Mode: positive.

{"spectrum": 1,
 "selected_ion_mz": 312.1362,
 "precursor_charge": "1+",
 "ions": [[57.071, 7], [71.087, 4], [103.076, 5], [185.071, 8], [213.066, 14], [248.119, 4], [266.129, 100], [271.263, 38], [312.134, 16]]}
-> C17H18N3O3+; most likely C17H17N3O3 as [M+H]+. No structure assigned. Confidence 0.98. RT 59.7 min.
Ranked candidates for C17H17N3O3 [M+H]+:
- CC(C)C(NC(=O)c1cc2c(cn1)[nH]c1ccccc12)C(=O)O, p=0.30
- something else, p=0.70

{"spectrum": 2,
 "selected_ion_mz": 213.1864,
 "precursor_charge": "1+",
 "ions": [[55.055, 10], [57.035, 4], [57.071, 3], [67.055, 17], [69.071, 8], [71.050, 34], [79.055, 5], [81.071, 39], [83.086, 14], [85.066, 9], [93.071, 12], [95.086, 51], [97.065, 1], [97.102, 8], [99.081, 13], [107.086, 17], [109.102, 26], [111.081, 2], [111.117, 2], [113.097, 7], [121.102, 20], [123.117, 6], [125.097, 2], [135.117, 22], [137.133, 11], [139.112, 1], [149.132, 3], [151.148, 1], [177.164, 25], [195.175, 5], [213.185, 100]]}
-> Fragment formulas: 109.102 C8H13+, 95.086 C7H11+, 81.071 C6H9+, 71.050 C4H7O+. The ion is C13H25O2+. Confidence 1.00. RT 59.7 min.

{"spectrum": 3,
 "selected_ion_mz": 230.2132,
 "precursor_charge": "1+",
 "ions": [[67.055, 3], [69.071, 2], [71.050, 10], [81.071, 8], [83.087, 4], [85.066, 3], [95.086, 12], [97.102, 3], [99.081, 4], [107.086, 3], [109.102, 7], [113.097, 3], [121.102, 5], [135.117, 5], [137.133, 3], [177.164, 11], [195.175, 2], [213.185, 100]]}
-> Fragments: 213.185 C13H25O2+, 177.164 C13H21+, 109.102 C8H13+, 95.086 C7H11+, 81.071 C6H9+, 71.050 C4H7O+. The ion is C13H28NO2+. Class: Organooxygen compounds. Confidence 1.00. RT 59.7 min.

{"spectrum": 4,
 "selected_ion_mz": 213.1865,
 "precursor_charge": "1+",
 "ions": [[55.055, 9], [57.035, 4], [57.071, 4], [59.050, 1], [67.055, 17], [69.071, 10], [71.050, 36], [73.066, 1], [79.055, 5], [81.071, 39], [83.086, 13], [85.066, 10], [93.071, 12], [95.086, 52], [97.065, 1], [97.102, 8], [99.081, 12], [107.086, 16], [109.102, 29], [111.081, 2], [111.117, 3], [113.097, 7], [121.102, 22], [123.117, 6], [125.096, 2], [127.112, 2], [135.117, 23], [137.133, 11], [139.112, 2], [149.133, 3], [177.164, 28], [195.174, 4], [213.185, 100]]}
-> Assigned ions: 95.086 C7H11+, 81.071 C6H9+. The ion is C13H25O2+. Confidence 1.00. RT 59.7 min.

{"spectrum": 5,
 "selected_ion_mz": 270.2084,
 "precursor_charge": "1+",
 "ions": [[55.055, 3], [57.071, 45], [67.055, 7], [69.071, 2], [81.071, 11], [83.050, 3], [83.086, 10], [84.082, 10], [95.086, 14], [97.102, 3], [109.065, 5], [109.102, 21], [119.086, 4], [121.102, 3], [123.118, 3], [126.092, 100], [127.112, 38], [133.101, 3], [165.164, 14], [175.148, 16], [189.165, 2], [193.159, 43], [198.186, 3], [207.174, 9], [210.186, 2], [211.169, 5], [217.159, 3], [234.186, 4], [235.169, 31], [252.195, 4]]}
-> Ion formula probably C15H28NO3+. Confidence 0.79. RT 59.8 min.

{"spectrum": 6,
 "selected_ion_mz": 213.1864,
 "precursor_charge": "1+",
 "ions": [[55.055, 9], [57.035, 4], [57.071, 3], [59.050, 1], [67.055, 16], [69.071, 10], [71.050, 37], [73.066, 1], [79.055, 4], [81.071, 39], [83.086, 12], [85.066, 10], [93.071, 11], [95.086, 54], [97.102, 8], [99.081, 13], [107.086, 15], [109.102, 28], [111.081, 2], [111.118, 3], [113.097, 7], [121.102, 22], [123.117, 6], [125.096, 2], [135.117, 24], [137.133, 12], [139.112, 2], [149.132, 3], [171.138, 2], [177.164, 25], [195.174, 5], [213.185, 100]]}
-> Fragments: 109.102 C8H13+, 95.086 C7H11+, 81.071 C6H9+, 71.050 C4H7O+. The ion is C13H25O2+. Confidence 1.00. RT 59.7 min.

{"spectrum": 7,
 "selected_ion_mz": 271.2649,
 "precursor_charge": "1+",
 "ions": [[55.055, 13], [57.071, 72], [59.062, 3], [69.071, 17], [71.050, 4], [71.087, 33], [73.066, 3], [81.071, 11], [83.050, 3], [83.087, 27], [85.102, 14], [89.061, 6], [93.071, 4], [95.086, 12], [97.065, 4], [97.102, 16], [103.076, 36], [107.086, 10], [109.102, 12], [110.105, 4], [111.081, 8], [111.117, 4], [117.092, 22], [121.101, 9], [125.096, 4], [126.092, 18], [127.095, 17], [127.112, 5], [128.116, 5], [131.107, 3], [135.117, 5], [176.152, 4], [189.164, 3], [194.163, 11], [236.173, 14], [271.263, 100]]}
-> C17H35O2+; most likely C17H34O2 as [M+H]+. No structure assigned. Confidence 0.96. RT 59.7 min.
Ranked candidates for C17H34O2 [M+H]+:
- Methyl hexadecanoate, CCCCCCCCCCCCCCCC(=O)OC, p=0.37
- something else, p=0.63

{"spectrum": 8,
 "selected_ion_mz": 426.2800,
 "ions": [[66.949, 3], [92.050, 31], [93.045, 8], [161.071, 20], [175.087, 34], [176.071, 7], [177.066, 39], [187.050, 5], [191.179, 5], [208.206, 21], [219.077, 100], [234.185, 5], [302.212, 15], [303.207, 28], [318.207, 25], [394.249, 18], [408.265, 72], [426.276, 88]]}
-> Unassigned. RT 59.8 min.

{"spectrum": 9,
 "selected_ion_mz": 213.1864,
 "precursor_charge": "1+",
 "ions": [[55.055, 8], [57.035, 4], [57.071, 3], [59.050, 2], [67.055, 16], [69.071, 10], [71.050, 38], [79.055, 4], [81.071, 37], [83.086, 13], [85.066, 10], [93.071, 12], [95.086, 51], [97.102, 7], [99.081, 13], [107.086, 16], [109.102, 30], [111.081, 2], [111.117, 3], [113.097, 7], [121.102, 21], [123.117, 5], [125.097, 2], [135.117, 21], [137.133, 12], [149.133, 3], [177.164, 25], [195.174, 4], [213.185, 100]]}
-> The ion is C13H25O2+. Confidence 1.00. RT 59.8 min.

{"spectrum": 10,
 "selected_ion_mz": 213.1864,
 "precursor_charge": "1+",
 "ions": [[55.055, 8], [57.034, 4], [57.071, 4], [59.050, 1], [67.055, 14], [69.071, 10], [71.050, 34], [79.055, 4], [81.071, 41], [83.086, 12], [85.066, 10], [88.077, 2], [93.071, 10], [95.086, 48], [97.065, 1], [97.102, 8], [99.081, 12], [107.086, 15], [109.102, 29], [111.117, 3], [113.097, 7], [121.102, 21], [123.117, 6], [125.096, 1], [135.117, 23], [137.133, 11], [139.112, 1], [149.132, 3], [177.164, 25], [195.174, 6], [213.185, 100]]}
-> The ion is C13H25O2+. Confidence 1.00. RT 59.8 min.

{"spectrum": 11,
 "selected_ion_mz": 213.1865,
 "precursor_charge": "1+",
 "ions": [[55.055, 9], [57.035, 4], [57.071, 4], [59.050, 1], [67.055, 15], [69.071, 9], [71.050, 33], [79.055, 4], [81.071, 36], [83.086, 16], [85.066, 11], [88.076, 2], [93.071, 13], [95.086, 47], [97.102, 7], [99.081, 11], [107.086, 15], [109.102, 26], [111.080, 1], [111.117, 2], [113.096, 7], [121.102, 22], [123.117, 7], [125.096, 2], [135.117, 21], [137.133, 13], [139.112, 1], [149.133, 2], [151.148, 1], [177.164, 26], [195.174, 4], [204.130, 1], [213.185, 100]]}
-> Main product ions: 95.086 C7H11+, 81.071 C6H9+. The ion is C13H25O2+. Confidence 1.00. RT 59.8 min.

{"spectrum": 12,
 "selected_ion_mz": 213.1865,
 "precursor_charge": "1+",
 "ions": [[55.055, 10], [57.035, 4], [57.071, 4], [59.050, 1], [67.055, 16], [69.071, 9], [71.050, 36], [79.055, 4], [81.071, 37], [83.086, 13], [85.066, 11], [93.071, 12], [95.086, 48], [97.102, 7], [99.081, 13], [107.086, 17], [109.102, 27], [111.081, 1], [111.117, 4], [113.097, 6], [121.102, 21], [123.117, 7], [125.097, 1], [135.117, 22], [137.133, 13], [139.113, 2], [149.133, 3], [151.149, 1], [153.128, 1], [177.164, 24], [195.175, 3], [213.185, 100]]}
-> The ion is C13H25O2+. Confidence 1.00. RT 59.8 min.

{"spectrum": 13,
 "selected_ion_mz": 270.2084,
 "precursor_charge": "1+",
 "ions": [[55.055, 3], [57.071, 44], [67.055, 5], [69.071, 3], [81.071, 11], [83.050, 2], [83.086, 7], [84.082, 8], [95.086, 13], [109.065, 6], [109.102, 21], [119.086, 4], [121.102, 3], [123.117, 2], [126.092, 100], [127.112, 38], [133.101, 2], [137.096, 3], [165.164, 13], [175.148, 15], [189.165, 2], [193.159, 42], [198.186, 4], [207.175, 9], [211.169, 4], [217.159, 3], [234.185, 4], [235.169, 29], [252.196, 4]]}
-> Ion formula probably C15H28NO3+. Confidence 0.79. RT 59.8 min.

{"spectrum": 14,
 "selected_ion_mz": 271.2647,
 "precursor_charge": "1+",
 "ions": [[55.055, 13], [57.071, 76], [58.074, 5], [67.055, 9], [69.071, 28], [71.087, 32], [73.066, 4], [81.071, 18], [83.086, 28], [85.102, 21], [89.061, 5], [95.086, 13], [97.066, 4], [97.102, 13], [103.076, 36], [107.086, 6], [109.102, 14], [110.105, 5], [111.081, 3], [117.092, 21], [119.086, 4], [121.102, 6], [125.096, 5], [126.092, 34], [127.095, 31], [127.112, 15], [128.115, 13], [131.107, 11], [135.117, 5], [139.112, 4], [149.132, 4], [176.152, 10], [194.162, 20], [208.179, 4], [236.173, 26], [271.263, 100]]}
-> C17H35O2+; most likely C17H34O2 as [M+H]+. No structure assigned. Class: Fatty Acyls. Confidence 0.94. RT 59.7 min.
Ranked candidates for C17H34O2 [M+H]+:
- Methyl hexadecanoate, CCCCCCCCCCCCCCCC(=O)OC, p=0.36
- something else, p=0.64

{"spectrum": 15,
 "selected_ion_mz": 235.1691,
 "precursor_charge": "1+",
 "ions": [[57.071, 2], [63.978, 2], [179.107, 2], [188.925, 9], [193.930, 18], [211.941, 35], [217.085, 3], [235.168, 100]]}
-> No confident match or formula. RT 59.7 min.

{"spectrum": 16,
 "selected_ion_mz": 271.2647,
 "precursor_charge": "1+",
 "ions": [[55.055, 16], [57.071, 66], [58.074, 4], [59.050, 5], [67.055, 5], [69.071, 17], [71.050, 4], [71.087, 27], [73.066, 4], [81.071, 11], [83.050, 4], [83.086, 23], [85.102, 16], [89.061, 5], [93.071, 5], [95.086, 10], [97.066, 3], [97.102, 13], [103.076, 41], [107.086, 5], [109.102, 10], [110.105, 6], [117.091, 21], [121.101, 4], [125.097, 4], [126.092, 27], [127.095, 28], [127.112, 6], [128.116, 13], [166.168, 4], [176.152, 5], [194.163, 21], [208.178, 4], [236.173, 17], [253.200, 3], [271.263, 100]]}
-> C17H35O2+; most likely C17H34O2 as [M+H]+. No structure assigned. Class: Fatty Acyls. Confidence 0.94. RT 59.7 min.
Ranked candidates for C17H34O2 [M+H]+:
- Methyl hexadecanoate, CCCCCCCCCCCCCCCC(=O)OC, p=0.36
- something else, p=0.64

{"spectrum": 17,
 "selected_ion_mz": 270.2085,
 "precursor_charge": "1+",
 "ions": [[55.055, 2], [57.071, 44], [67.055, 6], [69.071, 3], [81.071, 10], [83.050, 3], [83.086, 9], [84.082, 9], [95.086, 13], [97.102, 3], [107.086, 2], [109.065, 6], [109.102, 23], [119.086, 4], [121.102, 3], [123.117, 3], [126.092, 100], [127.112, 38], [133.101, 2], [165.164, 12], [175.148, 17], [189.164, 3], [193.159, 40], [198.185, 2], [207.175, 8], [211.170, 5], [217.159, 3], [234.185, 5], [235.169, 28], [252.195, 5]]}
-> Ion formula probably C15H28NO3+. Confidence 0.79. RT 59.8 min.

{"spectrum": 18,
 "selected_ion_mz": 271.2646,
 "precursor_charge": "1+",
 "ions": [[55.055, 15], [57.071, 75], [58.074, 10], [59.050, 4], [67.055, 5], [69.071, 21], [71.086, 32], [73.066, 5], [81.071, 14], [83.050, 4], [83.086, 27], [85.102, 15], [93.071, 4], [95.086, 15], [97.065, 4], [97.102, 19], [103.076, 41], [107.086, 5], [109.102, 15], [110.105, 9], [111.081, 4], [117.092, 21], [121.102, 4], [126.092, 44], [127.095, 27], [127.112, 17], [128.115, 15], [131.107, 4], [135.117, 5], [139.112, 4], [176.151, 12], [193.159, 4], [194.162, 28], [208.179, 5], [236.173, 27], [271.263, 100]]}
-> C17H35O2+; most likely C17H34O2 as [M+H]+. No structure assigned. Class: Fatty Acyls. Confidence 0.93. RT 59.7 min.
Ranked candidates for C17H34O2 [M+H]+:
- Methyl hexadecanoate, CCCCCCCCCCCCCCCC(=O)OC, p=0.36
- something else, p=0.64

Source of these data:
Organism or sample type: Streptomyces coelicolor
Mass spectrometer: Diones UltiMate 3000
Study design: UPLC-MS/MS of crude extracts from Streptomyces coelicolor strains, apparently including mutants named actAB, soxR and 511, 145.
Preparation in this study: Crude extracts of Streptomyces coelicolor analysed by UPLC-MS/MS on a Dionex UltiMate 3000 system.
Title: Streptomyces data August 2019
Keywords: Streptomyces
Accession: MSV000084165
